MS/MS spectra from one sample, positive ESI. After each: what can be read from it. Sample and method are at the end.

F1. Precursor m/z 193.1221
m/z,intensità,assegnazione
79.054,90,C6H7+
81.070,100,C6H9+
91.054,166,C7H7+
93.070,178,C7H9+
95.049,109,C6H7O+
95.085,143,C7H11+
99.044,74,C5H7O2+
105.070,813,C8H9+
107.085,253,C8H11+
109.065,115,C7H9O+
109.101,68,C8H13+
115.054,81,C9H7+
119.049,71,C8H7O+
119.085,431,C9H11+
121.065,114,C8H9O+
121.101,72,
123.080,140,
131.085,72,C10H11+
133.065,578,C9H9O+
133.101,751,C10H13+
135.080,560,
137.060,64,C8H9O2+
137.096,74,C9H13O+
142.077,62,
147.080,239,C10H11O+
147.117,612,C11H15+
149.096,89,C10H13O+
151.075,111,C9H11O2+
151.112,276,C10H15O+
157.101,171,C12H13+
161.059,662,
165.091,73,C10H13O2+
165.127,303,C11H17O+
175.076,104,
175.111,402,C12H15O+
193.122,999,C12H17O2+ precursor
What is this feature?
The ion is C12H17O2+. (p = 1.00). RT = 2.6 min

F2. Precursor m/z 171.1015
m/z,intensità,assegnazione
79.054,41,C6H7+
81.070,101,C6H9+
83.049,45,C5H7O+
83.086,53,C6H11+
85.065,88,C5H9O+
97.065,22,
97.101,143,C7H13+
101.035,59,
107.085,435,C8H11+
111.044,72,C6H7O2+
125.096,592,
143.107,999,C8H15O2+
153.091,284,C9H13O2+
171.101,141,C9H15O3+ precursor
What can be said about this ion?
The ion is C9H15O3+. (p = 1.00). RT = 2.6 min

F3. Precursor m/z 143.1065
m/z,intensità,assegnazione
79.054,109,C6H7+
81.070,161,C6H9+
83.049,57,C5H7O+
83.086,553,C6H11+
85.065,92,C5H9O+
97.101,999,C7H13+
101.096,22,
107.085,255,C8H11+
125.096,398,
143.106,104,C8H15O2+ precursor
Annotation?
The ion is C8H15O2+. (p = 1.00). RT = 2.7 min

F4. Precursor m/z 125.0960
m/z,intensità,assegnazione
79.054,271,C6H7+
81.070,354,C6H9+
83.049,142,C5H7O+
83.086,80,C6H11+
91.054,37,C7H7+
95.049,10,
95.085,13,
97.028,9,
97.065,65,C6H9O+
97.101,373,C7H13+
105.070,30,
107.049,10,
107.085,264,C8H11+
109.065,16,C7H9O+
111.044,10,
125.096,999,
Identity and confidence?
The ion is C8H13O+. Possibly formed in the source. (p = 1.00). RT = 2.7 min

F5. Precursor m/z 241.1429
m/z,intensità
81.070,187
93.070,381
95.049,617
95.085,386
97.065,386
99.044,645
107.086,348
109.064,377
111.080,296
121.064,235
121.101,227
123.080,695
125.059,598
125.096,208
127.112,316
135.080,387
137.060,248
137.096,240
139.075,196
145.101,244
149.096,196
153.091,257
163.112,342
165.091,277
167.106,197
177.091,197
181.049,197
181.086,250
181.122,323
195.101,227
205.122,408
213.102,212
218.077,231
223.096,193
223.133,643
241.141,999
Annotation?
No confident match or formula. RT = 2.7 min

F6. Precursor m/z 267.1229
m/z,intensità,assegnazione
93.070,39,
99.044,69,C5H7O2+
105.070,32,
107.085,38,
109.065,54,C7H9O+
119.085,35,
121.065,36,
123.080,46,
125.059,36,
129.070,67,C10H9+
131.085,137,C10H11+
133.101,37,
135.080,47,
139.075,42,C8H11O2+
143.085,43,C11H11+
145.101,33,
149.096,37,
157.065,54,C11H9O+
159.080,211,C11H11O+
161.096,102,C11H13O+
171.080,52,C12H11O+
173.096,32,
187.075,175,C12H11O2+
189.091,104,C12H13O2+
189.127,50,C13H17O+
191.106,55,C12H15O2+
204.078,98,
209.117,40,C12H17O3+
216.078,35,
219.102,49,C13H15O3+
221.117,50,C13H17O3+
231.102,74,C14H15O3+
231.138,67,
249.112,999,C14H17O4+
249.147,75,
267.122,229,C14H19O5+ precursor
Best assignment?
Ion C14H19O5+, likely [M+H]+ of C14H18O5; structure open. (p = 0.91). RT = 2.7 min

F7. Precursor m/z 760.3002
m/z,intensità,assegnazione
81.034,32,
85.028,41,
97.028,21,
107.049,27,
117.070,22,
145.065,144,
159.080,31,
167.070,284,C9H11O3+
173.059,601,C11H9O2+
187.075,45,
190.062,190,C11H10O3+•
203.070,74,C12H11O3+
205.086,999,C12H13O3+
215.069,21,
217.086,346,C13H13O3+
219.101,41,C13H15O3+
235.096,149,C13H15O4+
247.097,63,C14H15O4+
265.107,229,C14H17O5+
315.086,36,
330.110,67,
331.117,22,C18H19O6+
351.122,40,C21H19O5+
368.126,25,
371.148,25,C21H23O6+
383.150,71,
401.160,81,C22H25O7+
What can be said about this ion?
C34H46O18, seen as [M+NH4]+. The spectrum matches Eleutheroside E, COc1cc(C2OCC3C(c4cc(OC)c(OC5OC(CO)C(O)C(O)C5O)c(OC)c4)OCC23)cc(OC)c1OC1OC(CO)C(O)C(O)C1O (MSI level 2). Isomers are not excluded. Belongs to Lignans, neolignans and related compounds > Lignan glycosides. RT = 2.7 min

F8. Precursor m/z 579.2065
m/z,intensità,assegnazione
145.065,37,
167.070,999,C9H11O3+
173.060,271,C11H9O2+
181.049,230,C9H9O4+
205.085,58,C12H13O3+
233.080,112,C13H13O4+
235.096,65,C13H15O4+
387.143,166,C21H23O7+
417.154,131,C22H25O8+
579.206,295,C28H35O13+ precursor
What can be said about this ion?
The ion is C28H35O13+. Class: Lignan glycosides. (p = 1.00). RT = 2.7 min

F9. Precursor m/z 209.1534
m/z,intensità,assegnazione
81.070,135,C6H9+
85.065,105,C5H9O+
91.054,93,C7H7+
93.070,248,C7H9+
95.049,98,C6H7O+
95.085,161,C7H11+
99.044,251,C5H7O2+
99.080,107,C6H11O+
105.070,143,C8H9+
106.041,109,C7H6O+•
107.085,258,C8H11+
109.065,187,C7H9O+
109.101,140,C8H13+
119.085,142,C9H11+
121.065,192,C8H9O+
121.101,213,
123.080,999,
123.117,107,C9H15+
125.060,83,C7H9O2+
125.096,76,
131.085,144,C10H11+
133.101,367,C10H13+
135.080,199,
145.101,95,C11H13+
149.060,200,
149.096,198,C10H13O+
149.132,230,C11H17+
151.112,879,C10H15O+
153.091,86,C9H13O2+
163.112,105,C11H15O+
167.143,201,C11H19O+
173.132,171,C13H17+
177.054,110,
191.107,81,
191.143,219,C13H19O+
209.154,565,C13H21O2+ precursor
What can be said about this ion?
The ion is C13H21O2+. (p = 1.00). RT = 2.7 min

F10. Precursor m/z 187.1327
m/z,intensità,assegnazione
79.054,21,
81.070,175,C6H9+
85.028,31,
95.085,214,C7H11+
97.065,999,C6H9O+
123.080,183,
131.085,21,
141.091,851,C8H13O2+
Best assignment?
Ion C10H19O3+, likely [M+H]+ of C10H18O3; structure open. (p = 0.96). RT = 2.7 min.
Structure candidates for C10H18O3 [M+H]+, most likely first: ethyl 3-(oxan-3-yl)propanoate, CCOC(=O)CCC1CCCOC1, p=9%; ethyl 2-(2-methyloxan-4-yl)acetate, CCOC(=O)CC1CCOC(C)C1, p=4%; something else, p=87%

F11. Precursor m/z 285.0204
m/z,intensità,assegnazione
92.049,235,C6H6N+ (*c1ccc(N)cc1)
108.044,482,C6H6NO+
110.060,44,C6H8NO+
130.016,43,C4H5ClN3+ (*Nc1ccc(Cl)nn1)
156.011,999,C6H6NO2S+ (*S(=O)(=O)c1ccc(N)cc1)
285.020,125,C10H10ClN4O2S+ precursor
What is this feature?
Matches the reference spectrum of Sulfachloropyridazine. Formula C10H9ClN4O2S, ion [M+H]+, structure Nc1ccc(S(=O)(=O)Nc2ccc(Cl)nn2)cc1. RT = 2.7 min

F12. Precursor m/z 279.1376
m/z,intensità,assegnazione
79.054,42,C6H7+
81.070,40,C6H9+
91.054,30,C7H7+
95.049,22,
103.054,27,
105.033,24,
107.049,129,C7H7O+
109.028,33,C6H5O2+
115.054,41,C9H7+
116.062,65,
117.070,100,C9H9+
123.044,50,C7H7O2+
129.070,58,C10H9+
131.049,102,C9H7O+
132.057,72,C9H8O+•
133.065,41,C9H9O+
135.080,107,
141.069,26,
143.085,33,C11H11+
145.065,52,C10H9O+
157.101,25,
170.109,26,
191.085,26,
199.075,133,C13H11O2+
209.096,27,
211.075,688,C14H11O2+
213.091,29,C14H13O2+
219.081,34,C16H11O+
223.075,85,C15H11O2+
225.091,437,C15H13O2+
233.097,24,
237.091,630,C16H13O2+
238.099,27,
251.107,54,C17H15O2+
261.127,62,C19H17O+
279.138,999,C19H19O2+ precursor
Annotation?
The ion is C19H19O2+. (p = 0.99). RT = 2.7 min

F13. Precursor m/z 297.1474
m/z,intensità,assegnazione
81.070,92,C6H9+
91.054,103,C7H7+
95.049,72,C6H7O+
99.044,127,C5H7O2+
103.054,109,C8H7+
105.070,92,C8H9+
107.049,448,C7H7O+
107.085,73,C8H11+
109.065,98,C7H9O+
111.080,141,C7H11O+
112.087,68,
117.070,86,C9H9+
121.064,79,C8H9O+
123.044,91,C7H7O2+
125.059,80,C7H9O2+
131.049,576,C9H7O+
132.057,367,C9H8O+•
133.065,251,C9H9O+
135.080,104,
145.064,98,C10H9O+
147.080,179,C10H11O+
149.096,79,C10H13O+
153.091,130,C9H13O2+
161.096,210,C11H13O+
162.104,118,C11H14O+•
171.080,73,C12H11O+
199.075,215,C13H11O2+
211.075,999,C14H11O2+
213.091,111,C14H13O2+
219.080,69,C16H11O+
223.075,227,C15H11O2+
225.091,259,C15H13O2+
237.091,710,C16H13O2+
241.086,582,C15H13O3+
261.126,92,
279.137,647,C19H19O2+
What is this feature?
Ion C19H21O3+, likely [M+H]+ of C19H20O3; structure open. (p = 0.95). RT = 2.7 min

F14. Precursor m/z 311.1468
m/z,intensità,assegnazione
93.070,31,C7H9+
95.049,25,C6H7O+
95.085,26,C7H11+
97.065,26,C6H9O+
99.044,36,C5H7O2+
107.086,28,C8H11+
109.064,51,C7H9O+
111.080,21,C7H11O+
119.085,17,C9H11+
121.065,19,C8H9O+
121.101,21,
123.080,32,
125.060,39,C7H9O2+
125.096,53,
135.080,29,
145.101,18,C11H13+
149.096,23,C10H13O+
151.075,18,C9H11O2+
153.090,25,C9H13O2+
153.102,18,
163.112,23,C11H15O+
165.090,36,C10H13O2+
175.112,22,C12H15O+
181.122,23,C11H17O2+
207.101,21,C12H15O3+
208.169,28,
209.117,33,C12H17O3+
249.146,77,C13H22NaO3+
251.125,54,C12H20NaO4+
267.218,21,
275.126,17,
275.164,31,
279.064,25,
293.136,216,C14H22NaO5+
293.173,27,
311.146,999,C14H24NaO6+ precursor
Identity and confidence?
Ion C14H24NaO6+, likely [M+Na]+ of C14H24O6; structure open. (p = 0.94). RT = 2.8 min.
Structure candidates for C14H24O6 [M+Na]+, most likely first: 3,10-dihydroxy-4,9-dimethyldodec-6-enedioic acid, CC(CC=CCC(C)C(O)CC(=O)O)C(O)CC(=O)O, p=27%; something else, p=73%

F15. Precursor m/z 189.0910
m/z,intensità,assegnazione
79.054,19,C6H7+
81.034,13,
91.054,68,C7H7+
93.070,26,C7H9+
95.049,49,C6H7O+
105.070,140,C8H9+
107.049,52,C7H7O+
107.085,35,C8H11+
109.064,27,C7H9O+
115.054,18,C9H7+
117.070,37,C9H9+
119.086,154,C9H11+
128.062,72,C10H8+•
129.070,183,C10H9+
130.078,14,
131.085,345,C10H11+
133.065,43,C9H9O+
133.101,103,C10H13+
143.085,166,C11H11+
145.065,48,C10H9O+
145.101,166,C11H13+
146.073,25,
147.080,185,C10H11O+
147.117,223,
156.093,71,
157.065,112,C11H9O+
158.073,24,
159.080,14,C11H11O+
161.060,32,C10H9O2+
161.096,349,C11H13O+
161.132,63,
171.080,73,C12H11O+
171.117,174,
174.067,216,C11H10O2+•
174.103,24,
189.091,999,C12H13O2+ precursor
What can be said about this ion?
The ion is C12H13O2+. (p = 1.00). RT = 2.8 min

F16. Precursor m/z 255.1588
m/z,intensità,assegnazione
81.070,181,C6H9+
93.070,204,C7H9+
95.049,267,C6H7O+
95.085,168,C7H11+
97.065,174,C6H9O+
99.044,415,C5H7O2+
99.080,163,C6H11O+
105.070,224,C8H9+
107.085,279,C8H11+
109.065,268,C7H9O+
111.080,262,C7H11O+
121.065,145,C8H9O+
123.080,340,
125.096,144,
127.075,195,C7H11O2+
133.065,213,C9H9O+
135.080,312,
137.096,205,C9H13O+
141.091,302,C8H13O2+
149.096,215,C10H13O+
151.075,557,C9H11O2+
153.091,261,C9H13O2+
165.091,217,C10H13O2+
167.070,169,C9H11O3+
169.086,796,C9H13O3+
177.091,204,C11H13O2+
179.107,147,C11H15O2+
193.086,999,C11H13O3+
195.102,301,C11H15O3+
209.081,165,
209.152,177,
211.096,578,C11H15O4+
219.138,167,C14H19O2+
237.110,158,
237.147,306,C14H21O3+
255.157,342,C14H23O4+ precursor
Which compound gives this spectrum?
The ion is C14H23O4+. (p = 0.98). RT = 2.8 min

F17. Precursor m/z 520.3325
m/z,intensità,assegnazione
87.044,89,C4H7O2+
89.060,999,C4H9O2+ (*CCOCCO)
131.070,29,C6H11O3+
133.086,561,C6H13O3+ (*CCOCCOCCO)
177.112,131,C8H17O4+ (*CCOCCOCCOCCO)
503.305,103,C22H47O12+
What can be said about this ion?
undecaethylene glycol, C22H46O12, [M+NH4]+, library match (level 2). SMILES OCCOCCOCCOCCOCCOCCOCCOCCOCCOCCOCCO A positional isomer or stereoisomer could give the same spectrum. Belongs to Organic oxygen compounds > Organooxygen compounds. RT = 2.8 min

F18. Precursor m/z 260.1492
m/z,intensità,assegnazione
81.070,26,
87.945,21,
93.070,27,
95.049,21,
95.085,47,C7H11+
99.044,200,C5H7O2+
101.060,92,C5H9O2+
105.070,21,
109.064,23,
109.101,22,
119.086,99,C9H11+
123.080,150,
125.059,22,
127.076,25,
129.054,121,C6H9O3+
133.101,56,C10H13+
137.096,70,C9H13O+
139.111,32,
147.080,153,C10H11O+
151.111,56,C10H15O+
155.107,27,
161.096,172,C11H13O+
165.091,231,C10H13O2+
179.106,338,C11H15O2+
183.101,642,C10H15O3+
189.090,133,C12H13O2+
196.132,22,
207.101,999,C12H15O3+
225.112,175,C12H17O4+
243.122,413,C12H19O5+
Best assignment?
Ion C12H22NO5+, likely [M+NH4]+ of C12H18O5; structure open. (p = 0.99). RT = 2.8 min.
Structure candidates for C12H18O5 [M+NH4]+, most likely first: O=C(O)CC1CCC2OC3CC2(CCC3O)O1, p=9%; 8-hydroxy-2,7-dimethyldeca-2,4-dienedioic acid, CC(=CC=CCC(C)C(O)CC(=O)O)C(=O)O, p=4%; something else, p=87%

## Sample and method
Organism listed for the study: Homo sapiens
MS platform: Q Exactive
Preparation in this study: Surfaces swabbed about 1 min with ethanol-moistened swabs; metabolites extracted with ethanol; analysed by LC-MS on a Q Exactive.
Material: surface swab
Extract: ethanol
Setting: house
Dataset: Homechem LCMS data
Tags: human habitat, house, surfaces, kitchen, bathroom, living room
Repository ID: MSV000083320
